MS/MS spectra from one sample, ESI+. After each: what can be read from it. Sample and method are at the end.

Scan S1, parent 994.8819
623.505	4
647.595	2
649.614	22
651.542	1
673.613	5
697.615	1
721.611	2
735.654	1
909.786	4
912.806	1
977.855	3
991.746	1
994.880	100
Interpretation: triacylglycerol; TG 61:6; C64H112O6; [M+NH4]+. Retention 11.0 min.

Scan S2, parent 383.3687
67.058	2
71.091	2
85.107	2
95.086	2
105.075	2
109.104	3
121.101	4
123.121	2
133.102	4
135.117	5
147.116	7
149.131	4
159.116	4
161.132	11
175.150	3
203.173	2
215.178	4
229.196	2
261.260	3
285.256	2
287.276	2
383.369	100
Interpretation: Composition C28H47+; not identified further. Likely class: Steroids and steroid derivatives. Estimated probability 1.00. Retention 10.6 min.

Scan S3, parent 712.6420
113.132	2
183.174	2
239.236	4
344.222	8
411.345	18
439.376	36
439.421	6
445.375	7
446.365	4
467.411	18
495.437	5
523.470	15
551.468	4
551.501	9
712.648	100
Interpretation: Assigned ions: 467.411 C29H55O4+, 439.376 C27H51O4+. Composition C43H86NO6+; not identified further. Likely class: Glycerolipids. Estimated probability 1.00. Retention 9.5 min.

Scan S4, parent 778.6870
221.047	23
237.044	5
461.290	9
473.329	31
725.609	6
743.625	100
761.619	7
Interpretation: No annotation. Retention 9.5 min.

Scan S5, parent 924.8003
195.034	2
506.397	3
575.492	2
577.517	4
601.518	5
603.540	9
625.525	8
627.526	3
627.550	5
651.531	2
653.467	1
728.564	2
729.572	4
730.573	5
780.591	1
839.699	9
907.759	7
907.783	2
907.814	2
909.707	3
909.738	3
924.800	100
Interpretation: Fragment formulas: 601.518 C39H69O4+, 577.517 C37H69O4+. Composition C59H106NO6+; not identified further. Likely class: Glycerolipids. Estimated probability 0.97. Retention 8.5 min.

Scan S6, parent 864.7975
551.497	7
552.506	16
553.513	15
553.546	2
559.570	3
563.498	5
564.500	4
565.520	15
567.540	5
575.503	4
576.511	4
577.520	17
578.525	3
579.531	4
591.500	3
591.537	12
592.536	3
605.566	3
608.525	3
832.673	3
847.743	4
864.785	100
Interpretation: Fragments: 577.520 C37H69O4+, 565.520 C36H69O4+. Precursor ion composition C54H106NO6+; no structure assigned. Retention 9.9 min.

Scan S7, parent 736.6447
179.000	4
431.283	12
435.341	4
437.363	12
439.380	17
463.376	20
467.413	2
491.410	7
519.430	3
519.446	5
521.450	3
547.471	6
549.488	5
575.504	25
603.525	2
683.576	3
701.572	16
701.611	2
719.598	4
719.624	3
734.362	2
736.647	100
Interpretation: triacylglycerol; TG 42:2; C45H82O6; [M+NH4]+. Retention 9.3 min.

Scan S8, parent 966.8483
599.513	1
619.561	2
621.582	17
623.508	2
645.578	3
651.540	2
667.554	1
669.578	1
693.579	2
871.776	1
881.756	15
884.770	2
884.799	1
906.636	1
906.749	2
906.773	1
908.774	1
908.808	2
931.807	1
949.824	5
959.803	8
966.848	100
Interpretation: Peaks explained: 949.824 C62H109O6+, 884.770 C56H102NO6+, 881.756 C57H101O6+, 645.578 C42H77O4+, 623.508 C41H67O4+, 621.582 C40H77O4+. triacylglycerol; TG 59:6; C62H108O6; [M+NH4]+. Sum composition; the individual chains are not resolved. Retention 10.8 min.

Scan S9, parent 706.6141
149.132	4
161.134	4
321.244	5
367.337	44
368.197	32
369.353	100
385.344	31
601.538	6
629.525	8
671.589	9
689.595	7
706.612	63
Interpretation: Fragments: 385.344 C27H45O+, 369.353 C27H45+, 367.337 C27H43+. [M+NH4]+ of CE 20:4;O, C47H76O3. Estimated probability 0.93. Retention 9.8 min.

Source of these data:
Study organism: Homo sapiens/Rattus norvegicus
Method: QTOF positive mode
Title: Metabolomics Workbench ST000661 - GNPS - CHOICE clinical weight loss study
